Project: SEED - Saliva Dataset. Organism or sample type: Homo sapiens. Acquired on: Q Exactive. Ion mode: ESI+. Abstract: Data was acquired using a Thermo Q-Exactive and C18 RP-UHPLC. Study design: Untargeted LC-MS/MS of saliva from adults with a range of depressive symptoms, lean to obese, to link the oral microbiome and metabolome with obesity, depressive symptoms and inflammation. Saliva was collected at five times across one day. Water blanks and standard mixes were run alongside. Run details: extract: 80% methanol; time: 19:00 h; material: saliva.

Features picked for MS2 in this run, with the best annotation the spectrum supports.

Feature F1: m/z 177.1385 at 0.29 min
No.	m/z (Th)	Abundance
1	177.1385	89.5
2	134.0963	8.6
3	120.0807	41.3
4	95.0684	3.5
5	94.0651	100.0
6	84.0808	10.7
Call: Composition C11H17N2+; not identified further. Confidence 1.00.
Chance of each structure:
- N-Methylnicotinium, CN1CCCC1c1ccc[n+](C)c1 as [M]+ 20%
- Methylnicotine, Cc1ccc(C2CCCN2C)cn1 as [M+H]+ 6%
- none of these 74%
Peak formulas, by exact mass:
- 177.1385 C11H17N2+ (precursor)
- 134.0963 C9H12N+ (loss of C2H5N)
- 120.0807 C8H10N+ (loss of C3H7N)
- 94.0651 C6H8N+ (loss of C5H9N)
- 84.0808 C5H10N+ (loss of C6H7N)

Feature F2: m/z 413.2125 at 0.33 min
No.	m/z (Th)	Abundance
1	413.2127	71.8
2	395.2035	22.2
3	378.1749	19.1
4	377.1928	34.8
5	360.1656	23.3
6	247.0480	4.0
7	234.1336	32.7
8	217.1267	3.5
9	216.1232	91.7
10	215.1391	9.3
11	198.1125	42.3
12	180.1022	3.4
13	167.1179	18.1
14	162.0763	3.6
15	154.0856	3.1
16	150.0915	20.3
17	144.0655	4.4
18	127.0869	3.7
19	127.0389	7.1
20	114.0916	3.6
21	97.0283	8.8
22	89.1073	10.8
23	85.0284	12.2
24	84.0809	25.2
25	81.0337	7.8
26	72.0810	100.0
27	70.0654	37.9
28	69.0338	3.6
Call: C16H33N2O10+; most likely C16H32N2O10 as [M+H]+. No structure assigned. Likely class: Organooxygen compounds. Confidence 0.95.
Peak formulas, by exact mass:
- 413.2127 C16H33N2O10+ (precursor)
- 395.2035 C16H31N2O9+ (loss of H2O)
- 378.1749 C16H28NO9+ (loss of H2O + NH3)
- 377.1928 C16H29N2O8+ (loss of 2 H2O)
- 360.1656 C16H26NO8+ (loss of 2 H2O + NH3)
- 234.1336 C10H20NO5+ (loss of C6H13NO5)
- 216.1232 C10H18NO4+ (loss of C6H15NO6)
- 215.1391 C10H19N2O3+ (loss of C6H14O7)
- 198.1125 C10H16NO3+
- 167.1179 C9H15N2O+
- 150.0915 C9H12NO+
- 144.0655 C6H10NO3+
- 127.0389 C6H7O3+
- 97.0283 C5H5O2+
- 89.1073 C4H13N2+
- 85.0284 C4H5O2+
- 84.0809 C5H10N+
- 81.0337 C5H5O+
- 72.0810 C4H10N+
- 70.0654 C4H8N+

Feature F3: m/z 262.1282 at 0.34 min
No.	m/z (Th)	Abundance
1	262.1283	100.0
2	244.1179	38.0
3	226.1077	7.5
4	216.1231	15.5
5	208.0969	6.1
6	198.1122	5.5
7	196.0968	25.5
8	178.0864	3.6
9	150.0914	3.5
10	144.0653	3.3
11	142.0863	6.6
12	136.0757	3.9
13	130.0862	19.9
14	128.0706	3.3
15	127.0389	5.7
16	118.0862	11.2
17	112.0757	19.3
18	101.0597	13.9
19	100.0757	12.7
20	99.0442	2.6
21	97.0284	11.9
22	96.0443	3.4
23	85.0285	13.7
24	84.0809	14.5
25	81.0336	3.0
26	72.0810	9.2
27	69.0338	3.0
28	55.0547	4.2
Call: Composition C11H20NO6+; not identified further. Confidence 0.99.
Peak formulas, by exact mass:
- 262.1283 C11H20NO6+ (precursor)
- 244.1179 C11H18NO5+ (loss of H2O)
- 226.1077 C11H16NO4+ (loss of 2 H2O)
- 216.1231 C10H18NO4+ (loss of CH2O2)
- 208.0969 C11H14NO3+ (loss of 3 H2O)
- 198.1122 C10H16NO3+ (loss of CH2O2 + H2O)
- 196.0968 C10H14NO3+ (loss of CH6O3)
- 178.0864 C10H12NO2+ (loss of CH8O4)
- 150.0914 C9H12NO+ (loss of C2H8O5)
- 144.0653 C6H10NO3+ (loss of C5H10O3)
- 142.0863 C7H12NO2+ (loss of C4H8O4)
- 136.0757 C8H10NO+ (loss of C3H10O5)
- 130.0862 C6H12NO2+ (loss of C5H8O4)
- 128.0706 C6H10NO2+ (loss of C5H10O4)
- 127.0389 C6H7O3+ (loss of C5H13NO3)
- 118.0862 C5H12NO2+ (loss of C6H8O4)
- 112.0757 C6H10NO+ (loss of C5H10O5)
- 101.0597 C5H9O2+ (loss of C6H11NO4)
- 100.0757 C5H10NO+ (loss of C6H10O5)
- 99.0442 C5H7O2+ (loss of C6H13NO4)
- 97.0284 C5H5O2+ (loss of C6H15NO4)
- 96.0443 C5H6NO+ (loss of C6H14O5)
- 85.0285 C4H5O2+ (loss of C7H15NO4)
- 84.0809 C5H10N+ (loss of C6H10O6)
- 81.0336 C5H5O+ (loss of C6H15NO5)
- 72.0810 C4H10N+ (loss of C7H10O6)
- 69.0338 C4H5O+ (loss of C7H15NO5)
- 55.0547 C4H7+

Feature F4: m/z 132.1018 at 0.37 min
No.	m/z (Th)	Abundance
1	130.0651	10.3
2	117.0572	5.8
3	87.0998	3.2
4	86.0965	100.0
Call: C6H14NO2+; most likely C6H13NO2 as [M+H]+. No structure assigned. Likely class: Carboxylic acids and derivatives. Confidence 0.98.
Chance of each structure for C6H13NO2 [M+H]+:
- 2-(propylamino)propanoic acid, CCCNC(C)C(=O)O 10%
- Leucine, CC(C)CC(N)C(=O)O 9%
- none of these 81%
Peak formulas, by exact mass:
- 86.0965 C5H12N+ (loss of CH2O2)

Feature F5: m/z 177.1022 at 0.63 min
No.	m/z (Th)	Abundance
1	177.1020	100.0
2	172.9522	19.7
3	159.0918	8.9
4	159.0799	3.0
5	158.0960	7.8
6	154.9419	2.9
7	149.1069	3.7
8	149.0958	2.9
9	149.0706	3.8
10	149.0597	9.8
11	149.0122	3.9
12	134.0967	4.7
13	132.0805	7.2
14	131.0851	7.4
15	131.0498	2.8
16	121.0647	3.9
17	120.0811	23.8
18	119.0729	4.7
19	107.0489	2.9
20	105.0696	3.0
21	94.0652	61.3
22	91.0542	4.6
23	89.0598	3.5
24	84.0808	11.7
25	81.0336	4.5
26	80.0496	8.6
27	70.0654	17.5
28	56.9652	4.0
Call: Composition C10H13N2O+; not identified further. Confidence 0.98.
Peak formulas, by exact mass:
- 177.1020 C10H13N2O+ (precursor)
- 159.0918 C10H11N2+ (loss of H2O)
- 149.1069 C9H13N2+ (loss of CO)
- 149.0706 C8H9N2O+ (loss of C2H4)
- 134.0967 C9H12N+ (loss of HNCO)
- 132.0805 C9H10N+ (loss of CH3NO)
- 131.0498 C9H7O+ (loss of CH6N2)
- 121.0647 C8H9O+ (loss of C2H4N2)
- 120.0811 C8H10N+ (loss of C2H3NO)
- 107.0489 C7H7O+ (loss of C3H6N2)
- 105.0696 C8H9+ (loss of C2H4N2O)
- 94.0652 C6H8N+ (loss of C4H5NO)
- 91.0542 C7H7+ (loss of C3H6N2O)
- 84.0808 C5H10N+ (loss of C5H3NO)
- 81.0336 C5H5O+ (loss of C5H8N2)
- 80.0496 C5H6N+ (loss of C5H7NO)
- 70.0654 C4H8N+ (loss of C6H5NO)

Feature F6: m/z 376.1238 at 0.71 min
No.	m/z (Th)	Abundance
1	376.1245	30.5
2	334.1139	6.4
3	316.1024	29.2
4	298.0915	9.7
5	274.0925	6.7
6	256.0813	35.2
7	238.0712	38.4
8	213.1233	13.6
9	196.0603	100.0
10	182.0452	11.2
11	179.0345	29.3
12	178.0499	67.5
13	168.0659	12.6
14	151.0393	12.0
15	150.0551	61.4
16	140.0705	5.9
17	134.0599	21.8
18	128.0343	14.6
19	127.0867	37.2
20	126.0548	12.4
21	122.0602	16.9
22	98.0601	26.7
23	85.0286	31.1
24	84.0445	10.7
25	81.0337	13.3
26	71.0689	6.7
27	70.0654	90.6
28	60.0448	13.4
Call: Composition C15H22NO10+; not identified further. Confidence 1.00.
Peak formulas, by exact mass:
- 376.1245 C15H22NO10+ (precursor)
- 334.1139 C13H20NO9+ (loss of C2H2O)
- 316.1024 C13H18NO8+ (loss of C2H4O2)
- 298.0915 C13H16NO7+ (loss of C2H6O3)
- 274.0925 C11H16NO7+ (loss of C4H6O3)
- 256.0813 C11H14NO6+ (loss of C4H8O4)
- 238.0712 C11H12NO5+ (loss of C4H10O5)
- 196.0603 C9H10NO4+ (loss of C6H12O6)
- 182.0452 C8H8NO4+ (loss of C7H14O6)
- 179.0345 C9H7O4+ (loss of C6H15NO6)
- 178.0499 C9H8NO3+ (loss of C6H14O7)
- 168.0659 C8H10NO3+
- 151.0393 C8H7O3+
- 150.0551 C8H8NO2+
- 140.0705 C7H10NO2+
- 134.0599 C8H8NO+
- 128.0343 C5H6NO3+
- 126.0548 C6H8NO2+
- 122.0602 C7H8NO+
- 98.0601 C5H8NO+
- 85.0286 C4H5O2+
- 84.0445 C4H6NO+
- 81.0337 C5H5O+
- 70.0654 C4H8N+
- 60.0448 C2H6NO+

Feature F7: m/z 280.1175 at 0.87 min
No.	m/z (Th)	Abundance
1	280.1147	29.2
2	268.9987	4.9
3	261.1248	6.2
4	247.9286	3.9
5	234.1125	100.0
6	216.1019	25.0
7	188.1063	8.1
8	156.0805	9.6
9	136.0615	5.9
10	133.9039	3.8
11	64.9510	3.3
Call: Best ion formula, uncertain: C14H18NO5+. Confidence 0.59.
Chance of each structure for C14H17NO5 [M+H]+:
- O=C(O)C(Cc1ccccc1)N1CC(O)CC1C(=O)O (in silico) 6%
- COc1ccccc1C1CNC(C(=O)O)C1CC(=O)O 4%
- O=C(O)C1CCCN1C(Cc1ccc(O)cc1)C(=O)O 4%
- none of these 86%
Peak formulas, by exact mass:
- 234.1125 C13H16NO3+ (loss of CH2O2)
- 216.1019 C13H14NO2+ (loss of CH2O2 + H2O)
- 188.1063 C12H14NO+ (loss of C2H4O4)
- 156.0805 C11H10N+ (loss of C3H8O5)
- 136.0615 C4H10NO4+ (loss of C10H8O)

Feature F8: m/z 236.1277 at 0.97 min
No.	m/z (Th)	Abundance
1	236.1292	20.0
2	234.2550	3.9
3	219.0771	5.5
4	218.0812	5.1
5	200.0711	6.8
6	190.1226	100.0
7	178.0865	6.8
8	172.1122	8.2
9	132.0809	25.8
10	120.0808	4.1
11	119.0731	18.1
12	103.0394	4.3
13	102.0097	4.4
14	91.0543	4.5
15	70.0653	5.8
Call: C13H18NO3+; most likely C13H17NO3 as [M+H]+. No structure assigned. Confidence 0.95.
Chance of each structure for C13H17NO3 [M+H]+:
- CC(=O)C(C)NC(Cc1ccccc1)C(=O)O (in silico) 19%
- none of these 81%
Peak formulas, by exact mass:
- 236.1292 C13H18NO3+ (precursor)
- 190.1226 C12H16NO+ (loss of CH2O2)
- 178.0865 C10H12NO2+ (loss of C3H6O)
- 172.1122 C12H14N+ (loss of CH2O2 + H2O)
- 132.0809 C9H10N+ (loss of C4H8O3)
- 120.0808 C8H10N+ (loss of C5H8O3)
- 119.0731 C8H9N+•
- 103.0394 C4H7O3+ (loss of C9H11N)
- 91.0543 C7H7+ (loss of C6H11NO3)
- 70.0653 C4H8N+ (loss of C9H10O3)

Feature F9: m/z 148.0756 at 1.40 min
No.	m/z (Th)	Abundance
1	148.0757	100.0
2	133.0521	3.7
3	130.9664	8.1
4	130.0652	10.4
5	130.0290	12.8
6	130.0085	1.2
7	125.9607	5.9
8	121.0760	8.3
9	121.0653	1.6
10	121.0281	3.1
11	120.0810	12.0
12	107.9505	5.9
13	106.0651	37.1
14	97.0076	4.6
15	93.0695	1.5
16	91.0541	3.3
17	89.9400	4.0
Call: Composition C9H10NO+; not identified further. Confidence 1.00.
Chance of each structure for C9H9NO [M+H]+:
- O=C1CCc2ccccc2N1 38%
- 2,3-dihydro-1H-quinolin-4-one, O=C1CCNc2ccccc21 5%
- none of these 57%
Peak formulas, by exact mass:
- 148.0757 C9H10NO+ (precursor)
- 130.0652 C9H8N+ (loss of H2O)
- 121.0653 C8H9O+ (loss of HCN)
- 120.0810 C8H10N+ (loss of CO)
- 106.0651 C7H8N+ (loss of C2H2O)
- 93.0695 C7H9+ (loss of C2HNO)
- 91.0541 C7H7+ (loss of C2H3NO)

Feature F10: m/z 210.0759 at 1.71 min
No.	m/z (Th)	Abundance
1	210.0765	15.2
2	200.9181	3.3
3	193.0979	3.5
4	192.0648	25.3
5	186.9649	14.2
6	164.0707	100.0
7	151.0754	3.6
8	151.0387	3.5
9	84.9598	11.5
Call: C10H12NO4+; most likely C10H11NO4 as [M+H]+. No structure assigned. Confidence 0.90.
Peak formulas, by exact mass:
- 210.0765 C10H12NO4+ (precursor)
- 192.0648 C10H10NO3+ (loss of H2O)
- 164.0707 C9H10NO2+ (loss of CH2O2)

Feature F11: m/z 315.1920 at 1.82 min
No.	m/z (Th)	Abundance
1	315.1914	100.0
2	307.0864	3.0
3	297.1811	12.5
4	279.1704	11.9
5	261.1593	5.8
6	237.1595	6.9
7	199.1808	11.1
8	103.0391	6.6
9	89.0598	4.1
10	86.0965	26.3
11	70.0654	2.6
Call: Best ion formula, uncertain: C15H27N2O5+. Confidence 0.51.
Peak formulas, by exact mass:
- 315.1914 C15H27N2O5+ (precursor)
- 297.1811 C15H25N2O4+ (loss of H2O)
- 279.1704 C15H23N2O3+ (loss of 2 H2O)
- 261.1593 C15H21N2O2+ (loss of 3 H2O)
- 237.1595 C13H21N2O2+ (loss of C2H6O3)
- 199.1808 C11H23N2O+ (loss of C4H4O4)
- 103.0391 C4H7O3+
- 89.0598 C4H9O2+
- 86.0965 C5H12N+
- 70.0654 C4H8N+

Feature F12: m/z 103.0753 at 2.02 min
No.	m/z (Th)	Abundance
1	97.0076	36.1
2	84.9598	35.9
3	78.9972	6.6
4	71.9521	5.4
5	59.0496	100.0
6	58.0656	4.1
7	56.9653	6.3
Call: Composition C5H11O2+; not identified further. Confidence 0.90.
Chance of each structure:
- 2-(2-Methoxyethoxy)ethanol, COCCOCCO as [M+H-H2O]+ 14%
- 2,4-Dimethyl-1,3-dioxolane, CC1COC(C)O1 as [M+H]+ 7%
- none of these 79%
Peak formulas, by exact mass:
- 59.0496 C3H7O+ (loss of C2H4O)

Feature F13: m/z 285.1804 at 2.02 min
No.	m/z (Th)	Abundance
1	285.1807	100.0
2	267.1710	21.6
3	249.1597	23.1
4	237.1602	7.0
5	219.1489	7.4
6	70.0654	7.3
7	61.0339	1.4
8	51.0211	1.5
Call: C14H25N2O4+; most likely C14H24N2O4 as [M+H]+. No structure assigned. Confidence 0.89.
Chance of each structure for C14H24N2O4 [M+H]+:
- CC(C)(C)CCc1cn2c(n1)C(O)C(O)C(O)C2CO 15%
- CCCCCCc1cnc(C(O)C(O)C(O)CO)cn1 (in silico) 3%
- none of these 82%
Peak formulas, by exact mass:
- 285.1807 C14H25N2O4+ (precursor)
- 267.1710 C14H23N2O3+ (loss of H2O)
- 249.1597 C14H21N2O2+ (loss of 2 H2O)
- 237.1602 C13H21N2O2+ (loss of CH4O2)
- 219.1489 C13H19N2O+ (loss of CH6O3)
- 70.0654 C4H8N+

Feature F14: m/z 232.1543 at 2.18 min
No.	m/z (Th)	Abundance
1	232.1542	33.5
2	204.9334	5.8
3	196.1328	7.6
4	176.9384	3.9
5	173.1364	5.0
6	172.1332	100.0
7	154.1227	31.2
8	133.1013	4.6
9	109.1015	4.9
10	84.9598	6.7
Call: Composition C11H22NO4+; not identified further. Confidence 1.00.
Peak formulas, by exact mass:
- 232.1542 C11H22NO4+ (precursor)
- 196.1328 C11H18NO2+ (loss of 2 H2O)
- 172.1332 C9H18NO2+ (loss of C2H4O2)
- 154.1227 C9H16NO+ (loss of C2H6O3)
- 133.1013 C10H13+ (loss of CH9NO4)
- 109.1015 C8H13+ (loss of C3H9NO4)

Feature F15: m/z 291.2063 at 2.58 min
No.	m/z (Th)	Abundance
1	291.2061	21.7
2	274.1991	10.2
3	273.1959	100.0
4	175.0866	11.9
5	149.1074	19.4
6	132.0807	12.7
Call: C17H27N2O2+; most likely C17H26N2O2 as [M+H]+. No structure assigned. Confidence 1.00.
Peak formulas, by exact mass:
- 291.2061 C17H27N2O2+ (precursor)
- 273.1959 C17H25N2O+ (loss of H2O)
- 175.0866 C10H11N2O+ (loss of C7H16O)
- 149.1074 C9H13N2+ (loss of C8H14O2)
- 132.0807 C9H10N+ (loss of C8H17NO2)

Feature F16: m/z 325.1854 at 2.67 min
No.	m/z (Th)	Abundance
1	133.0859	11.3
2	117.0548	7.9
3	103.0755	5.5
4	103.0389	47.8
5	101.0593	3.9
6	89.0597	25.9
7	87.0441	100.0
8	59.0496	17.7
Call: C14H29O8+; most likely C14H28O8 as [M+H]+. No structure assigned. Confidence 0.97.
Chance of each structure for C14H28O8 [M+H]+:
- formylmethyl hexaethylene glycol, O=CCOCCOCCOCCOCCOCCOCCO 18%
- CCOC(=O)COCCOCCOCCOCCOCCO 4%
- none of these 78%
Peak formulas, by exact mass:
- 133.0859 C6H13O3+ (loss of C8H16O5)
- 117.0548 C5H9O3+
- 103.0755 C5H11O2+
- 103.0389 C4H7O3+
- 89.0597 C4H9O2+
- 87.0441 C4H7O2+
- 59.0496 C3H7O+

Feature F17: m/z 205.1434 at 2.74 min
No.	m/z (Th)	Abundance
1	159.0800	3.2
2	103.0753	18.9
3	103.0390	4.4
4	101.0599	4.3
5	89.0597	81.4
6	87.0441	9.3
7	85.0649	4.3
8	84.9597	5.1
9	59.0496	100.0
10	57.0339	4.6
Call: Composition C10H21O4+; not identified further. Confidence 1.00.
Chance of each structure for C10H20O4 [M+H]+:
- 1,4,7,11-tetraoxacyclotetradecane, C1COCCCOCCOCCOC1 15%
- 1,4,8,11-tetraoxacyclotetradecane, C1COCCOCCCOCCOC1 4%
- none of these 81%
Peak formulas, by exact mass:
- 103.0753 C5H11O2+ (loss of C5H10O2)
- 103.0390 C4H7O3+ (loss of C6H14O)
- 101.0599 C5H9O2+ (loss of C5H12O2)
- 89.0597 C4H9O2+ (loss of C6H12O2)
- 87.0441 C4H7O2+ (loss of C6H14O2)
- 85.0649 C5H9O+ (loss of C5H12O3)
- 59.0496 C3H7O+ (loss of C7H14O3)
- 57.0339 C3H5O+ (loss of C7H16O3)

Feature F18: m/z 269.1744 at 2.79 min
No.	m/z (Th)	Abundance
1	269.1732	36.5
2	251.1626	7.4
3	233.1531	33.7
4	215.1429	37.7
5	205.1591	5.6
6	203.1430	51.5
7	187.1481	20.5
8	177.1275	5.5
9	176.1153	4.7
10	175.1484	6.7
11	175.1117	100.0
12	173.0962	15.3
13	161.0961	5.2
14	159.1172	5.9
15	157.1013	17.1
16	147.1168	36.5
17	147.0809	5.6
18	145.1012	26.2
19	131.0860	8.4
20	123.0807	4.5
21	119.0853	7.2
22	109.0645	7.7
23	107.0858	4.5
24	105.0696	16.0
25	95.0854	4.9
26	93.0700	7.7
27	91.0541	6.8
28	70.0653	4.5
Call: Composition C15H25O4+; not identified further. Likely class: Prenol lipids. Confidence 1.00.
Peak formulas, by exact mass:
- 269.1732 C15H25O4+ (precursor)
- 233.1531 C15H21O2+ (loss of 2 H2O)
- 215.1429 C15H19O+ (loss of 3 H2O)
- 205.1591 C14H21O+ (loss of CH2O2 + H2O)
- 203.1430 C14H19O+ (loss of CH6O3)
- 187.1481 C14H19+ (loss of CH6O4)
- 177.1275 C12H17O+ (loss of C3H8O3)
- 175.1484 C13H19+ (loss of C2H6O4)
- 175.1117 C12H15O+ (loss of C3H10O3)
- 173.0962 C12H13O+ (loss of C3H12O3)
- 159.1172 C12H15+ (loss of C3H10O4)
- 157.1013 C12H13+ (loss of C3H12O4)
- 147.1168 C11H15+ (loss of C4H10O4)
- 147.0809 C10H11O+ (loss of C5H14O3)
- 145.1012 C11H13+ (loss of C4H12O4)
- 131.0860 C10H11+ (loss of C5H14O4)
- 123.0807 C8H11O+ (loss of C7H14O3)
- 119.0853 C9H11+ (loss of C6H14O4)
- 109.0645 C7H9O+ (loss of C8H16O3)
- 107.0858 C8H11+ (loss of C7H14O4)
- 105.0696 C8H9+ (loss of C7H16O4)
- 95.0854 C7H11+ (loss of C8H14O4)
- 93.0700 C7H9+ (loss of C8H16O4)
- 91.0541 C7H7+ (loss of C8H18O4)

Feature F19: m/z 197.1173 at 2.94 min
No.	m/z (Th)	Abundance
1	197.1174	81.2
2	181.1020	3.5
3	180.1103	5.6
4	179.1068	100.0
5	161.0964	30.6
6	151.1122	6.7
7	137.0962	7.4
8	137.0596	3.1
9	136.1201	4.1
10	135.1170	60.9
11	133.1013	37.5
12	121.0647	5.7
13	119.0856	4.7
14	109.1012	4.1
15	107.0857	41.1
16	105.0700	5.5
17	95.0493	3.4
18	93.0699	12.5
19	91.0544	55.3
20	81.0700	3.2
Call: [M+H]+, C11H16O3, CC1(C)CC(O)CC2(C)OC(=O)C=C12, Loliolide [level 2].
Peak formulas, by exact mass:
- 197.1174 C11H17O3+ (precursor)
- 179.1068 C11H15O2+ (loss of H2O)
- 161.0964 C11H13O+ (loss of 2 H2O)
- 151.1122 C10H15O+ (loss of CH2O2)
- 137.0962 C9H13O+ (loss of C2H4O2)
- 137.0596 C8H9O2+ (loss of C3H8O)
- 135.1170 C10H15+ (loss of CH2O3)
- 133.1013 C10H13+ (loss of CH2O2 + H2O)
- 121.0647 C8H9O+ (loss of C3H8O2)
- 119.0856 C9H11+ (loss of C2H6O3)
- 109.1012 C8H13+ (loss of C3H4O3)
- 107.0857 C8H11+ (loss of C3H6O3)
- 105.0700 C8H9+ (loss of C3H8O3)
- 95.0493 C6H7O+ (loss of C5H10O2)
- 93.0699 C7H9+ (loss of C4H8O3)
- 91.0544 C7H7+ (loss of C4H10O3)
- 81.0700 C6H9+ (loss of C5H8O3)

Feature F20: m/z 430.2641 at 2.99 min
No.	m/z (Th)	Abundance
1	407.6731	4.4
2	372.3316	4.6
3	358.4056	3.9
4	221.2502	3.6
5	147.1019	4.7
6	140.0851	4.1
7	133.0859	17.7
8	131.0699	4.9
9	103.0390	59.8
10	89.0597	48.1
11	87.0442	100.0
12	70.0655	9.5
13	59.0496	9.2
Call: C18H40NO10+; most likely C18H36O10 as [M+NH4]+. No structure assigned. Confidence 0.95.
Chance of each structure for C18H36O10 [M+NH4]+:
- CC(=O)OCCOCCOCCOCCOCCOCCOCCOCCO (in silico) 19%
- OCCOCCOCCOC=COCCOCCOCCOCCOCCO 4%
- none of these 77%
Peak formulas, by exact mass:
- 147.1019 C7H15O3+
- 133.0859 C6H13O3+
- 131.0699 C6H11O3+
- 103.0390 C4H7O3+
- 89.0597 C4H9O2+
- 87.0442 C4H7O2+
- 59.0496 C3H7O+
